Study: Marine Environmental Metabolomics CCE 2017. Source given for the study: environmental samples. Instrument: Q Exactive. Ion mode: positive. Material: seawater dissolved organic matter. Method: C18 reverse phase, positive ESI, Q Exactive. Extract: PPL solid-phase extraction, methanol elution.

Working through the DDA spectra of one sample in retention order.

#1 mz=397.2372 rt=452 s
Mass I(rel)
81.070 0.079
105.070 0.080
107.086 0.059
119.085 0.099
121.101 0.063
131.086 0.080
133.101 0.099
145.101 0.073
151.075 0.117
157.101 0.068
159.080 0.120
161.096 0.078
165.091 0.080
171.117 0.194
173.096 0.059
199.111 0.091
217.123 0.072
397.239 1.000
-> Likely formula C25H32O4 ([M+H]+, ion C25H33O4+). Likely class: Prenol lipids. Estimated probability 0.82.
Assigned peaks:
  397.239 C25H33O4+ precursor
  217.123 C14H17O2+ (C11H16O2 lost)
  199.111 C14H15O+ (C11H18O3 lost)
  173.096 C12H13O+
  171.117 C13H15+
  165.091 C10H13O2+
  161.096 C11H13O+
  159.080 C11H11O+
  151.075 C9H11O2+
  133.101 C10H13+
  131.086 C10H11+
  121.101 C9H13+
  119.085 C9H11+
  107.086 C8H11+
  105.070 C8H9+
  81.070 C6H9+

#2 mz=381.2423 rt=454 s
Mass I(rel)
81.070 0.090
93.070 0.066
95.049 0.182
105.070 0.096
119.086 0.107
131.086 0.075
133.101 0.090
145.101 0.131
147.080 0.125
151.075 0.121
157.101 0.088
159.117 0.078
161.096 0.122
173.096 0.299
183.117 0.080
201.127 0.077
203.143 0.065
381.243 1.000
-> Composition C25H33O3+; not identified further. Estimated probability 0.96.
Assigned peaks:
  381.243 C25H33O3+ precursor
  203.143 C14H19O+ (C11H14O2 lost)
  201.127 C14H17O+ (C11H16O2 lost)
  183.117 C14H15+ (C11H18O3 lost)
  173.096 C12H13O+
  161.096 C11H13O+
  159.117 C12H15+
  151.075 C9H11O2+
  147.080 C10H11O+
  133.101 C10H13+
  131.086 C10H11+
  119.086 C9H11+
  105.070 C8H9+
  95.049 C6H7O+
  93.070 C7H9+
  81.070 C6H9+

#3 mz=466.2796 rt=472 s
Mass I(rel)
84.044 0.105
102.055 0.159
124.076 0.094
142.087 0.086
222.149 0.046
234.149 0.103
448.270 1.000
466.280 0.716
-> Composition C25H40NO7+; not identified further. Estimated probability 1.00.
Assigned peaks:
  466.280 C25H40NO7+ precursor
  448.270 C25H38NO6+ (H2O lost)
  234.149 C14H20NO2+
  222.149 C13H20NO2+
  142.087 C7H12NO2+
  124.076 C7H10NO+
  102.055 C4H8NO2+
  84.044 C4H6NO+

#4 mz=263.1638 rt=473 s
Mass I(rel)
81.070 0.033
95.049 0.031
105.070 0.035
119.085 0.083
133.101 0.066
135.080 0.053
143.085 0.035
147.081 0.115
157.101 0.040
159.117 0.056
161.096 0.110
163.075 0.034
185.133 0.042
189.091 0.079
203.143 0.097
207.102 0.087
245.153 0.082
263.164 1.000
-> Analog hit: artemisinin | CC1CCC2C(C)C(=O)OC3OC4(C)CCC1C32OO4 | [M+H-H2O]+ | delta -1.9793 | +CH2 -O. (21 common, 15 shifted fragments) That gives C16H23O3+. The scaffold is a hypothesis.
Assigned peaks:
  263.164 C16H23O3+ precursor
  245.153 C16H21O2+ (H2O lost)
  207.102 C12H15O3+ (C4H8 lost)
  203.143 C14H19O+ (C2H4O2 lost)
  189.091 C12H13O2+ (C4H10O lost)
  185.133 C14H17+ (C2H6O3 lost)
  161.096 C11H13O+ (C5H10O2 lost)
  159.117 C12H15+ (C4H8O3 lost)
  147.081 C10H11O+ (C6H12O2 lost)
  143.085 C11H11+ (C5H12O3 lost)
  135.080 C9H11O+ (C7H12O2 lost)
  133.101 C10H13+ (C6H10O3 lost)
  119.085 C9H11+ (C7H12O3 lost)
  105.070 C8H9+ (C8H14O3 lost)
  95.049 C6H7O+ (C10H16O2 lost)
  81.070 C6H9+ (C10H14O3 lost)

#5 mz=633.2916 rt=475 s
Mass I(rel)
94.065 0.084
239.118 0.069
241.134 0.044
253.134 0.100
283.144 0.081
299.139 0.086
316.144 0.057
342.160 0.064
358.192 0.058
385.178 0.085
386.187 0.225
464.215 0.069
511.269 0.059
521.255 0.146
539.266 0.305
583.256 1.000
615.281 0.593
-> Likely formula C34H40N4O8 ([M+H]+, ion C34H41N4O8+). Likely class: Tetrapyrroles and derivatives. Estimated probability 0.97.
Assigned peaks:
  615.281 C34H39N4O7+ (H2O lost)
  583.256 C33H35N4O6+ (CH6O2 lost)
  511.269 C30H39O7+ (C4H2N4O lost)
  386.187 C24H24N3O2+
  358.192 C23H24N3O+
  342.160 C22H20N3O+
  316.144 C20H18N3O+
  299.139 C17H19N2O3+
  283.144 C17H19N2O2+
  253.134 C16H17N2O+
  241.134 C15H17N2O+
  239.118 C15H15N2O+
  94.065 C6H8N+

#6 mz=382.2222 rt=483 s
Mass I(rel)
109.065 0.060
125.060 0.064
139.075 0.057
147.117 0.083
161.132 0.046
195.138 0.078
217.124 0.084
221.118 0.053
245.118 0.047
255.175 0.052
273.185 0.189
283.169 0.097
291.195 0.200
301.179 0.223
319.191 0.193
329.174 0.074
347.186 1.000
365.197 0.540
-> Likely formula C20H28O6 ([M+NH4]+, ion C20H32NO6+). Estimated probability 0.99.
Assigned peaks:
  365.197 C20H29O6+ (NH3 lost)
  347.186 C20H27O5+ (H2O + NH3 lost)
  329.174 C20H25O4+ (2 H2O + NH3 lost)
  319.191 C19H27O4+ (CH5NO2 lost)
  291.195 C18H27O3+ (C2H5NO3 lost)
  283.169 C19H23O2+ (CH9NO4 lost)
  273.185 C18H25O2+ (C2H7NO4 lost)
  255.175 C18H23O+ (C2H9NO5 lost)
  221.118 C13H17O3+ (C7H15NO3 lost)
  195.138 C12H19O2+ (C8H13NO4 lost)
  161.132 C12H17+
  147.117 C11H15+
  139.075 C8H11O2+
  125.060 C7H9O2+
  109.065 C7H9O+

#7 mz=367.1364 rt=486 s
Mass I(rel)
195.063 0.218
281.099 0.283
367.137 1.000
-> Composition C16H24NaO8+; not identified further. Estimated probability 0.97.
Assigned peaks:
  367.137 C16H24NaO8+ precursor
  281.099 C12H18NaO6+ (C4H6O2 lost)
  195.063 C8H12NaO4+ (C8H12O4 lost)

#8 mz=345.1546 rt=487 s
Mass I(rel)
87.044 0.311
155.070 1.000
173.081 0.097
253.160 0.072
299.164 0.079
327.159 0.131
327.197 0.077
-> Composition C16H25O8+; not identified further. This ion alone may not settle the call. Estimated probability 0.95.
Assigned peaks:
  173.081 C8H13O4+ (C8H12O4 lost)
  155.070 C8H11O3+ (C8H14O5 lost)
  87.044 C4H7O2+
